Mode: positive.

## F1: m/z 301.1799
107.0856 10 C8H11+
113.0598 9 C6H9O2+
119.0856 9 C9H11+
121.1013 8 C9H13+
151.1119 21 C10H15O+
185.0962 9 C13H13O+
195.1172 8 C15H15+
197.1326 10 C15H17+
199.1118 10 C14H15O+
237.1641 18 C18H21+
255.1750 13 C18H23O+
265.1584 10 C19H21O+
283.1693 57 C19H23O2+
301.1796 100 precursor
Interpretation: Ion formula C19H25O3+; adduct and structure open. (p = 1.00). RT 538 s.

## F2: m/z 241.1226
95.0857 13 C7H11+
121.1013 18 C9H13+
131.0856 13 C10H11+
145.1014 15
147.1170 22
171.0805 18 C12H11O+
181.1012 16 C14H13+
183.0806 25 C13H11O+
187.1484 24
198.1042 28 C14H14O+•
199.1118 100 C14H15O+
213.1276 38 C15H17O+
223.1693 35
241.1224 83 precursor
Interpretation: Ion formula C16H17O2+; adduct and structure open. (p = 1.00). RT 541 s.

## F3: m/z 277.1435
81.0337 6 C5H5O+
107.0493 10 C7H7O+
109.0650 4
135.0805 6
141.0911 4
149.0599 23 C9H9O2+
161.0962 6 C11H13O+
175.1117 4
185.0963 6 C13H13O+
199.1120 5 C14H15O+
203.1068 100 C13H15O2+
217.1226 5 C14H17O2+
259.1332 4 C16H19O3+
277.1439 22 precursor
Interpretation: Ion formula C16H21O4+; adduct and structure open. (p = 1.00). RT 537 s.

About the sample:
Source given for the study: Ocean Environmental Samples
MS platform: Q Exactive
Run details: method: Q Exactive
Data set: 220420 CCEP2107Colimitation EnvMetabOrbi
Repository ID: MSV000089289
